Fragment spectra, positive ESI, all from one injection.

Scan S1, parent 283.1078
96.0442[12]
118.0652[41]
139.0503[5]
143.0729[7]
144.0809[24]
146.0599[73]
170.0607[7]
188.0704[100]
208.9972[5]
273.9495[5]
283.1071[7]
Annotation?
Composition C16H15N2O3+; not identified further. RT = 3.6 min.
Chance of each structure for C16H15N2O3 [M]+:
  O=C(O)C(Cc1c[nH]c2ccccc12)[n+]1cccc(O)c1 (in silico) 23%
  none of these 77%
Peaks:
  283.1071 = C16H15N2O3+ (precursor)
  188.0704 = C11H10NO2+ (loss of C5H5NO)
  170.0607 = C11H8NO+ (loss of C5H7NO2)
  146.0599 = C9H8NO+ (loss of C7H7NO2)
  144.0809 = C10H10N+ (loss of C6H5NO3)
  139.0503 = C6H7N2O2+ (loss of C10H8O)
  118.0652 = C8H8N+ (loss of C8H7NO3)
  96.0442 = C5H6NO+ (loss of C11H9NO2)

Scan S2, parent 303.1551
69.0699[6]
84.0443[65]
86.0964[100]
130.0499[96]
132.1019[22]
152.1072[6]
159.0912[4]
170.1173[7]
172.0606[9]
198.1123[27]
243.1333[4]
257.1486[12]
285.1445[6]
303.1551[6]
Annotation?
Ion C13H23N2O6+, likely [M+H]+ of C13H22N2O6; structure open. Likely class: Carboxylic acids and derivatives. RT = 3.8 min.
Chance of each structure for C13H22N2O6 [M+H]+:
  CC(=O)NC(CCC(=O)NC(CC(C)C)C(=O)O)C(=O)O (in silico) 19%
  none of these 81%
Peaks:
  303.1551 = C13H23N2O6+ (precursor)
  285.1445 = C13H21N2O5+ (loss of H2O)
  257.1486 = C12H21N2O4+ (loss of CH2O2)
  243.1333 = C11H19N2O4+ (loss of C2H4O2)
  198.1123 = C10H16NO3+ (loss of C3H7NO3)
  172.0606 = C7H10NO4+ (loss of C6H13NO2)
  170.1173 = C9H16NO2+ (loss of C4H7NO4)
  159.0912 = C10H11N2+ (loss of C3H12O6)
  152.1072 = C9H14NO+ (loss of C4H9NO5)
  132.1019 = C6H14NO2+ (loss of C7H9NO4)
  130.0499 = C5H8NO3+ (loss of C8H15NO3)
  86.0964 = C5H12N+
  84.0443 = C4H6NO+
  69.0699 = C5H9+

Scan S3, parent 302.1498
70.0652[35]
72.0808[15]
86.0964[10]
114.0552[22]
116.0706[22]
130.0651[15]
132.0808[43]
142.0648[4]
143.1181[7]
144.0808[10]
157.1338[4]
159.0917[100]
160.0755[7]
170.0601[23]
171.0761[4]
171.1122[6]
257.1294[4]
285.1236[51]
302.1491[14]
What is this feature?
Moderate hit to trp-pro, NC(Cc1c[nH]c2ccccc12)C(=O)N1CCCC1C(=O)O; C16H19N3O3 as [M+H]+. The formula is firmer than the structure. RT = 3.8 min.
Peaks:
  302.1491 = C16H20N3O3+ (precursor)
  285.1236 = C16H17N2O3+ (loss of NH3)
  170.0601 = C11H8NO+ (loss of C5H12N2O2)
  159.0917 = C10H11N2+ (loss of C6H9NO3)
  144.0808 = C10H10N+ (loss of C6H10N2O3)
  132.0808 = C9H10N+ (loss of C7H10N2O3)

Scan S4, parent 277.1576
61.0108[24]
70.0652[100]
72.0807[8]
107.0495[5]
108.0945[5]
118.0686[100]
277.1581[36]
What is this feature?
Ion C12H25N2O3S+, likely [M+H]+ of C12H24N2O3S; structure open. Likely class: Carboxylic acids and derivatives. RT = 3.7 min.
Peaks:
  277.1581 = C12H25N2O3S+ (precursor)
  118.0686 = C5H12NS+ (loss of C7H13NO3)
  107.0495 = C7H7O+ (loss of C5H18N2O2S)
  72.0807 = C4H10N+
  70.0652 = C4H8N+
  61.0108 = C2H5S+

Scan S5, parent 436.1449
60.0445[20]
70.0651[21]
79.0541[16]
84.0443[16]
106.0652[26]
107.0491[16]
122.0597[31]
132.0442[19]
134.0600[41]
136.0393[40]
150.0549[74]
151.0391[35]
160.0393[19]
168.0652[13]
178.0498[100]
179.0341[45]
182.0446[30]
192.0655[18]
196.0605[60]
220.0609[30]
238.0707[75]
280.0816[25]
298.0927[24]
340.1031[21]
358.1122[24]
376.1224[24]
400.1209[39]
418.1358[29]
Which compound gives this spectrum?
Composition C17H26NO12+; not identified further. RT = 3.6 min.
Peaks:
  376.1224 = C15H22NO10+ (loss of C2H4O2)
  358.1122 = C15H20NO9+ (loss of C2H6O3)
  340.1031 = C15H18NO8+ (loss of C2H8O4)
  298.0927 = C13H16NO7+ (loss of C4H10O5)
  238.0707 = C11H12NO5+ (loss of C6H14O7)
  220.0609 = C11H10NO4+
  196.0605 = C9H10NO4+
  192.0655 = C10H10NO3+
  182.0446 = C8H8NO4+
  179.0341 = C9H7O4+
  178.0498 = C9H8NO3+
  168.0652 = C8H10NO3+
  160.0393 = C9H6NO2+
  151.0391 = C8H7O3+
  150.0549 = C8H8NO2+
  136.0393 = C7H6NO2+
  134.0600 = C8H8NO+
  132.0442 = C8H6NO+
  122.0597 = C7H8NO+
  107.0491 = C7H7O+
  106.0652 = C7H8N+
  84.0443 = C4H6NO+
  79.0541 = C6H7+
  70.0651 = C4H8N+
  60.0445 = C2H6NO+

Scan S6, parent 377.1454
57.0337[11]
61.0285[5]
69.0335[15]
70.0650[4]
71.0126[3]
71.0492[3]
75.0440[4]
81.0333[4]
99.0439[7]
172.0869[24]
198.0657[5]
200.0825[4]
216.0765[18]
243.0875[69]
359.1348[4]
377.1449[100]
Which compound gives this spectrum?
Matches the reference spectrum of Riboflavin. Formula C17H20N4O6, ion [M+H]+, structure c1(C)cc2c(cc1C)nc1c(=O)[nH]c(=O)nc-1n2CC(O)C(O)C(O)CO. Class: Organoheterocyclic compounds > Pteridines and derivatives. RT = 3.7 min.
Peaks:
  377.1449 = C17H21N4O6+ (precursor)
  359.1348 = C17H19N4O5+ (loss of H2O)
  243.0875 = C12H11N4O2+ (loss of C5H10O4)
  216.0765 = C11H10N3O2+ (loss of C6H11NO4)
  200.0825 = C11H10N3O+ (loss of C6H11NO5)
  198.0657 = C11H8N3O+ (loss of C6H13NO5)
  172.0869 = C10H10N3+
  99.0439 = C5H7O2+
  81.0333 = C5H5O+
  75.0440 = C3H7O2+
  71.0492 = C4H7O+
  71.0126 = C3H3O2+
  69.0335 = C4H5O+
  61.0285 = C2H5O2+
  57.0337 = C3H5O+

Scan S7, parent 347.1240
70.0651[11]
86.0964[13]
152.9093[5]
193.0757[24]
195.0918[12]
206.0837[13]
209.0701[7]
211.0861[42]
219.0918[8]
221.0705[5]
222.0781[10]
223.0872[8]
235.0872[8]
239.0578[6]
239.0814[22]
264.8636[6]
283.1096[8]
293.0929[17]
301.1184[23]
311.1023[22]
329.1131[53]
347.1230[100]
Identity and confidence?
Ion C17H19N2O6+, likely [M+H]+ of C17H18N2O6; structure open. RT = 3.6 min.
Chance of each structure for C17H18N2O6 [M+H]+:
  O=C(O)c1cc2c([nH]c3ccccc32)c(C(O)CC(O)C(O)CO)n1 (in silico) 18%
  none of these 82%
Peaks:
  347.1230 = C17H19N2O6+ (precursor)
  329.1131 = C17H17N2O5+ (loss of H2O)
  311.1023 = C17H15N2O4+ (loss of 2 H2O)
  301.1184 = C16H17N2O4+ (loss of CH2O2)
  239.0814 = C14H11N2O2+ (loss of C3H8O4)
  239.0578 = C14H9NO3+•
  235.0872 = C15H11N2O+ (loss of C2H8O5)
  223.0872 = C14H11N2O+ (loss of C3H8O5)
  222.0781 = C14H10N2O+•
  221.0705 = C14H9N2O+ (loss of C3H10O5)
  219.0918 = C15H11N2+ (loss of C2H8O6)
  211.0861 = C13H11N2O+ (loss of C4H8O5)
  209.0701 = C13H9N2O+ (loss of C4H10O5)
  206.0837 = C14H10N2+•
  195.0918 = C13H11N2+ (loss of C4H8O6)
  193.0757 = C13H9N2+ (loss of C4H10O6)
  86.0964 = C5H12N+
  70.0651 = C4H8N+

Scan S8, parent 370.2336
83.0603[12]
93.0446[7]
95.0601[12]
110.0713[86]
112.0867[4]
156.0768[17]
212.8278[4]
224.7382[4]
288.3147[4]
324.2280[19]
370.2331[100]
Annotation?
Tentative composition C18H32N3O5+. RT = 3.7 min.
Peaks:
  370.2331 = C18H32N3O5+ (precursor)
  324.2280 = C17H30N3O3+ (loss of CH2O2)
  156.0768 = C6H10N3O2+
  112.0867 = C5H10N3+
  110.0713 = C5H8N3+
  95.0601 = C5H7N2+
  93.0446 = C5H5N2+
  83.0603 = C4H7N2+

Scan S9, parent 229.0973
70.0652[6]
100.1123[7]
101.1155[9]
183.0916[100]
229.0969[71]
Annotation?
Ion C13H13N2O2+, likely [M+H]+ of C13H12N2O2; structure open. RT = 3.6 min.
Chance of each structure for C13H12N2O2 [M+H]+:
  CC1=NC(C(=O)O)Cc2c1[nH]c1ccccc21 18%
  1,4,5,10-tetrahydrophenazine-1-carboxylic acid, O=C(O)C1C=CCC2=C1Nc1ccccc1N2 4%
  none of these 78%
Peaks:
  229.0969 = C13H13N2O2+ (precursor)
  183.0916 = C12H11N2+ (loss of CH2O2)
  70.0652 = C4H8N+ (loss of C9H5NO2)

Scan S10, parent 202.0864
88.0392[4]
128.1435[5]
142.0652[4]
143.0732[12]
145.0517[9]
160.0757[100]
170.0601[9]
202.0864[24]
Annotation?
Composition C12H12NO2+; not identified further. Likely class: Indoles and derivatives. RT = 3.8 min.
Peaks:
  202.0864 = C12H12NO2+ (precursor)
  170.0601 = C11H8NO+ (loss of CH4O)
  160.0757 = C10H10NO+ (loss of C2H2O)
  143.0732 = C10H9N+•
  142.0652 = C10H8N+ (loss of C2H4O2)
  88.0392 = C3H6NO2+ (loss of C9H6)

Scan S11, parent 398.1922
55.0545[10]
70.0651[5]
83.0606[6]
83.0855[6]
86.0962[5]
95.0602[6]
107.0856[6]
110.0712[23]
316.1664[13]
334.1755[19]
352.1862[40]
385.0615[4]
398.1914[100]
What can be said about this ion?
Tentative composition C18H28N3O7+. RT = 3.6 min.
Peaks:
  398.1914 = C18H28N3O7+ (precursor)
  352.1862 = C17H26N3O5+ (loss of CH2O2)
  334.1755 = C17H24N3O4+ (loss of CH2O2 + H2O)
  316.1664 = C17H22N3O3+ (loss of CH6O4)
  110.0712 = C5H8N3+
  107.0856 = C8H11+
  95.0602 = C5H7N2+
  86.0962 = C5H12N+
  83.0855 = C6H11+
  83.0606 = C4H7N2+
  70.0651 = C4H8N+
  55.0545 = C4H7+

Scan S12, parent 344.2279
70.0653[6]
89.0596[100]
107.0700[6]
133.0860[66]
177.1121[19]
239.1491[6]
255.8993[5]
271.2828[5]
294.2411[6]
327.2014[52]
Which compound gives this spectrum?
C14H30O8, seen as [M+NH4]+; assigned to heptaethylene glycol, OCCOCCOCCOCCOCCOCCOCCO. Likely class: Organooxygen compounds. RT = 3.7 min.
Chance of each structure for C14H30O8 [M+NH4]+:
  heptaethylene glycol, OCCOCCOCCOCCOCCOCCOCCO 95%
  none of these 5%
Peaks:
  327.2014 = C14H31O8+ (loss of NH3)
  239.1491 = C10H23O6+ (loss of C4H11NO2)
  177.1121 = C8H17O4+ (loss of C6H17NO4)
  133.0860 = C6H13O3+
  107.0700 = C4H11O3+
  89.0596 = C4H9O2+

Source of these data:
Species: Mus musculus
Instrument: Q Exactive
Preparation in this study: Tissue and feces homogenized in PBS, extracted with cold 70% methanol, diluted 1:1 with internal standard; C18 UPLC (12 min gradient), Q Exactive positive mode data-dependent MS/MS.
Material: feces
Extract: 70% methanol
Genotype: heterozygous Baat knockout
Study: BAAT knockout mouse metabolome
